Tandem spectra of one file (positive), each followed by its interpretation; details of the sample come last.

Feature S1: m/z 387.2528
MAIN PEAKS (15-100%): [93.070 [C7H9+] 351.231 [C24H31O2+ (loss of 2 H2O)] 369.242 [C24H33O3+ (loss of H2O)] 387.252 [C24H35O4+ precursor]]
OTHER PEAKS (0-15%): [55.054 [C4H7+] 67.054 [C5H7+] 79.054 [C6H7+] 81.070 [C6H9+] 91.054 [C7H7+] 95.085 [C7H11+] 105.070 [C8H9+] 107.086 [C8H11+] 109.065 [C7H9O+] 119.085 [C9H11+] 131.085 [C10H11+] 133.101 [C10H13+] 145.101 [C11H13+] 147.117 [C11H15+] 157.101 [C12H13+] 159.117 [C12H15+] 169.102 171.117 [C13H15+] 195.117 [C15H15+] 209.132 [C16H17+] 223.148 [C17H19+] 227.143 [C16H19O+] 243.137 333.220 [C24H29O+ (loss of 3 H2O)]]
Call: The ion is C24H35O4+. Confidence 1.00. RT 5.6 min.

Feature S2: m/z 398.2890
MAIN PEAKS (15-100%): [145.101 [C11H13+] 253.194 [C19H25+] 327.231 [C22H31O2+ (loss of H9NO3)] 345.242 [C22H33O3+ (loss of 2 H2O + NH3)]]
OTHER PEAKS (0-15%): [67.054 [C5H7+] 79.054 [C6H7+] 81.070 [C6H9+] 83.085 [C6H11+] 93.070 [C7H9+] 95.085 [C7H11+] 103.095 105.070 [C8H9+] 107.085 [C8H11+] 119.085 [C9H11+] 143.086 [C11H11+] 147.117 [C11H15+] 159.117 [C12H15+] 171.117 [C13H15+] 173.132 [C13H17+] 185.134 217.123 254.200 309.222 [C22H29O+ (loss of H11NO4)] 363.253 [C22H35O4+ (loss of H2O + NH3)]]
Call: Likely formula C22H36O5 ([M+NH4]+, ion C22H40NO5+). Confidence 0.97. RT 5.7 min.
Candidates for C22H36O5 [M+NH4]+, with the chance of each: Bisnorcholic acid, CC(C(=O)O)C1CCC2C3C(O)CC4CC(O)CCC4(C)C3CC(O)C12C, p=0.40; Dinoravicholic acid, CC(C(=O)O)C1C(O)CC2C3C(O)CC4CC(O)CCC4(C)C3CCC21C, p=0.08; Dinorhyocholic acid, CC(C(=O)O)C1CCC2C3C(O)C(O)C4CC(O)CCC4(C)C3CCC12C, p=0.05; something else, p=0.47

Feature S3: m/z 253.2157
MAIN PEAKS (15-100%): [55.054 [C4H7+] 57.070 [C4H9+] 67.054 [C5H7+] 69.070 [C5H9+] 79.054 [C6H7+] 81.070 [C6H9+] 83.085 [C6H11+] 93.070 [C7H9+] 95.085 [C7H11+] 97.065 [C6H9O+] 97.101 [C7H13+] 105.070 [C8H9+] 107.085 [C8H11+] 109.101 [C8H13+] 111.117 [C8H15+] 119.086 [C9H11+] 121.101 [C9H13+] 123.117 [C9H15+] 133.101 [C10H13+] 135.117 [C10H15+] 147.117 161.132 217.195 [C16H25+ (loss of 2 H2O)] 235.206 [C16H27O+ (loss of H2O)] 253.216 [C16H29O2+ precursor]]
OTHER PEAKS (0-15%): [85.065 [C5H9O+] 137.132 [C10H17+] 165.128 [C11H17O+ (loss of C5H12O)]]
Call: The ion is C16H29O2+. Class: Fatty Acyls. Confidence 1.00. RT 5.7 min.

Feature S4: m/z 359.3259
MAIN PEAKS (15-100%): [55.054 [C4H7+] 67.054 [C5H7+] 72.081 [C4H10N+] 81.070 [C6H9+] 95.086 [C7H11+] 324.289 [C20H38NO2+ (loss of H2O + NH3)] 341.316 [C20H41N2O2+ (loss of H2O)] 359.326 [C20H43N2O3+ precursor]]
OTHER PEAKS (0-15%): [57.070 [C4H9+] 69.070 [C5H9+] 73.065 [C4H9O+] 79.054 [C6H7+] 83.085 [C6H11+] 93.070 [C7H9+] 95.049 [C6H7O+] 98.060 [C5H8NO+] 105.070 [C8H9+] 107.086 [C8H11+] 109.101 [C8H13+] 119.085 [C9H11+] 121.101 [C9H13+] 123.080 [C8H11O+] 135.080 [C9H11O+] 147.117 [C11H15+] 171.116 [C13H15+] 291.196 306.278 [C20H36NO+ (loss of 2 H2O + NH3)] 341.250]
Call: Likely formula C20H42N2O3 ([M+H]+, ion C20H43N2O3+). Confidence 0.95. RT 5.7 min.
Candidates for C20H42N2O3 [M+H]+, with the chance of each: NCCCCNC(=O)CCCCCCCCC(O)CCCCCCO (in silico), p=0.09; NCCCCNC(=O)CCCCCCCC(O)CCCCCCCO (in silico), p=0.07; something else, p=0.84

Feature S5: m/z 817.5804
MAIN PEAKS (15-100%): [81.070 [C6H9+] 159.117 [C12H15+] 355.262 [C24H35O2+] 373.273 [C24H37O3+]]
OTHER PEAKS (0-15%): [67.054 [C5H7+] 91.054 [C7H7+] 93.070 [C7H9+] 95.085 [C7H11+] 105.070 [C8H9+] 107.085 [C8H11+] 109.101 [C8H13+] 119.086 [C9H11+] 121.101 [C9H13+] 131.085 [C10H11+] 133.101 [C10H13+] 135.117 [C10H15+] 145.101 [C11H13+] 147.117 [C11H15+] 157.102 [C12H13+] 161.132 [C12H17+] 171.117 [C13H15+] 173.132 [C13H17+] 185.133 [C14H17+] 187.149 [C14H19+] 195.139 [C12H19O2+] 199.148 [C15H19+] 213.164 [C16H21+] 337.252 [C24H33O+]]
Call: The ion is C48H81O10+. Confidence 1.00. RT 5.6 min.
Candidates for C24H40O5 [2M+H]+, with the chance of each: Muricholic acid, CC(CCC(=O)O)C1CCC2C3C(O)C(O)C4CC(O)CCC4(C)C3CCC12C, p=0.30; something else, p=0.70

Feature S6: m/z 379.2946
MAIN PEAKS (15-100%): [67.054 [C5H7+] 72.081 [C4H10N+] 81.070 [C6H9+] 344.257 [C22H34NO2+ (loss of H2O + NH3)] 361.284 [C22H37N2O2+ (loss of H2O)] 379.295 [C22H39N2O3+ precursor]]
OTHER PEAKS (0-15%): [55.054 [C4H7+] 69.070 [C5H9+] 79.054 [C6H7+] 91.054 [C7H7+] 93.070 [C7H9+] 105.070 [C8H9+] 129.070 [C10H9+] 135.081 [C9H11O+] 147.080 [C10H11O+] 151.075 [C9H11O2+] 163.075 [C10H11O2+] 175.075 [C11H11O2+] 245.189 [C17H25O+] 273.185 290.211 [C18H28NO2+ (loss of C4H11NO)]]
Call: Likely formula C22H38N2O3 ([M+H]+, ion C22H39N2O3+). Confidence 0.73. RT 5.7 min.

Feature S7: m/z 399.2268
MAIN PEAKS (15-100%): [83.085 [C6H11+] 107.049 [C7H7O+] 108.081 [C7H10N+] 150.091 [C9H12NO+] 168.102 [C9H14NO2+] 214.122 [C14H16NO+] 274.143 [C16H20NO3+] 293.186 [C16H25N2O3+] 399.226 [C23H31N2O4+ precursor]]
OTHER PEAKS (0-15%): [55.054 [C4H7+] 79.054 [C6H7+] 126.091 [C7H12NO+] 166.086 [C9H12NO2+] 180.102 [C10H14NO2+] 256.132 [C16H18NO2+] 275.175 [C16H23N2O2+]]
Call: Likely formula C23H30N2O4 ([M+H]+, ion C23H31N2O4+). Confidence 0.82. RT 5.6 min.

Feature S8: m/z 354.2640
MAIN PEAKS (15-100%): [67.054 [C5H7+] 79.054 [C6H7+] 81.070 [C6H9+] 93.070 [C7H9+] 95.085 [C7H11+] 107.086 [C8H11+] 308.258 [C19H34NO2+ (loss of CH2O2)] 336.252 [C20H34NO3+ (loss of H2O)] 354.265 [C20H36NO4+ precursor]]
OTHER PEAKS (0-15%): [55.054 [C4H7+] 57.020 69.070 [C5H9+] 71.049 [C4H7O+] 74.024 [C2H4NO2+] 81.033 [C5H5O+] 83.085 [C6H11+] 87.044 [C4H7O2+] 91.054 [C7H7+] 105.070 [C8H9+] 109.101 [C8H13+] 119.085 [C9H11+] 121.101 [C9H13+] 133.102 [C10H13+] 159.117 [C12H15+] 236.079 301.217 [C20H29O2+ (loss of 2 H2O + NH3)] 319.227 [C20H31O3+ (loss of H2O + NH3)]]
Call: Likely formula C20H35NO4 ([M+H]+, ion C20H36NO4+). Confidence 0.78. RT 5.6 min.

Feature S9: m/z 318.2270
MAIN PEAKS (15-100%): [67.054 [C5H7+] 81.070 [C6H9+] 95.085 [C7H11+] 109.101 [C8H13+] 139.075 [C8H11O2+] 153.091 [C9H13O2+] 201.163 [C15H21+] 237.184 [C15H25O2+ (loss of CH7NO3)] 265.179 [C16H25O3+ (loss of 2 H2O + NH3)] 283.190 [C16H27O4+ (loss of H2O + NH3)]]
OTHER PEAKS (0-15%): [55.054 [C4H7+] 69.070 [C5H9+] 79.054 [C6H7+] 83.086 [C6H11+] 91.054 [C7H7+] 93.070 [C7H9+] 97.101 [C7H13+] 107.085 [C8H11+] 119.086 [C9H11+] 121.101 [C9H13+] 123.117 [C9H15+] 125.096 [C8H13O+] 135.117 [C10H15+] 137.096 [C9H13O+] 145.101 [C11H13+] 219.174 [C15H23O+ (loss of CH9NO4)] 247.169 [C16H23O2+ (loss of H9NO3)] 301.202]
Call: Likely formula C16H28O5 ([M+NH4]+, ion C16H32NO5+). Confidence 0.97. RT 5.7 min.

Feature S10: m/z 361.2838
MAIN PEAKS (15-100%): [67.054 [C5H7+] 72.081 [C4H10N+] 81.070 [C6H9+] 147.081 [C10H11O+] 344.258 [C22H34NO2+ (loss of NH3)] 361.284 [C22H37N2O2+ precursor]]
OTHER PEAKS (0-15%): [55.054 [C4H7+] 69.070 [C5H9+] 79.054 [C6H7+] 91.054 [C7H7+] 93.070 [C7H9+] 95.085 [C7H11+] 105.070 [C8H9+] 109.101 [C8H13+] 117.070 [C9H9+] 119.085 [C9H11+] 129.070 [C10H9+] 133.101 [C10H13+] 135.080 [C9H11O+] 143.086 [C11H11+] 145.101 [C11H13+] 151.075 [C9H11O2+] 157.101 [C12H13+] 163.074 [C10H11O2+] 175.076 [C11H11O2+] 245.190 [C17H25O+] 273.185 [C18H25O2+ (loss of C4H12N2)] 290.211 [C18H28NO2+ (loss of C4H9N)]]
Call: Tentative composition C22H37N2O2+. Confidence 0.52. RT 5.6 min.

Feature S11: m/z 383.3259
MAIN PEAKS (15-100%): [72.081 [C4H10N+] 348.289 [C22H38NO2+ (loss of H2O + NH3)] 365.315 [C22H41N2O2+ (loss of H2O)]]
OTHER PEAKS (0-15%): [55.055 [C4H7+] 67.054 [C5H7+] 69.070 [C5H9+] 70.065 [C4H8N+] 79.054 [C6H7+] 81.070 [C6H9+] 91.054 [C7H7+] 93.070 [C7H9+] 95.085 [C7H11+] 105.070 [C8H9+] 133.102 [C10H13+] 383.328 [C22H43N2O3+ precursor]]
Call: Likely formula C22H42N2O3 ([M+H]+, ion C22H43N2O3+). Confidence 0.99. RT 5.7 min.

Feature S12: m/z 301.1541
MAIN PEAKS (15-100%): [81.070 [C6H9+] 246.137 [C14H18N2O2+•] 257.164 [C16H21N2O+ (loss of CO2)] 283.144 [C17H19N2O2+ (loss of H2O)] 301.154 [C17H21N2O3+ precursor]]
OTHER PEAKS (0-15%): [67.054 [C5H7+] 69.070 [C5H9+] 79.054 [C6H7+] 93.070 [C7H9+] 95.085 [C7H11+] 105.070 [C8H9+] 107.086 [C8H11+] 117.070 [C9H9+] 121.101 [C9H13+] 129.070 [C10H9+] 131.085 [C10H11+] 139.075 [C8H11O2+] 143.085 [C11H11+] 145.101 [C11H13+] 157.101 [C12H13+] 213.102 [C13H13N2O+ (loss of C4H8O2)] 227.117 [C14H15N2O+ (loss of C3H6O2)] 231.113 [C13H15N2O2+ (loss of C4H6O)] 237.184 241.133 [C15H17N2O+ (loss of C2H4O2)] 247.142 273.159 [C16H21N2O2+ (loss of CO)] 283.207]
Call: Likely formula C17H20N2O3 ([M+H]+, ion C17H21N2O3+). Confidence 0.73. RT 5.6 min.
Candidates for C17H20N2O3 [M+H]+, with the chance of each: C=CC1=C(C)C(=O)NC1=CC1=NC(C)C(CCC(=O)O)=C1C, p=0.17; C=CC1=C(C)C(=Cc2[nH]c(C)c(CCC(=O)O)c2C)NC1=O, p=0.06; something else, p=0.77

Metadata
Organism: Mus musculus
MS platform: Q Exactive
Preparation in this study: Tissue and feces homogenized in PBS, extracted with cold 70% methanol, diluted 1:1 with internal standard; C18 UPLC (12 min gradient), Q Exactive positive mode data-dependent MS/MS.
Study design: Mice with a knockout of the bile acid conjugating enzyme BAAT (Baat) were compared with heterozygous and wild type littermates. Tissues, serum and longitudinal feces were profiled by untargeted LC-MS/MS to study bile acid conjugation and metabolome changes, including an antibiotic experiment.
Material: cecum
Extract: 70% methanol
Data set: BAAT knockout mouse metabolome
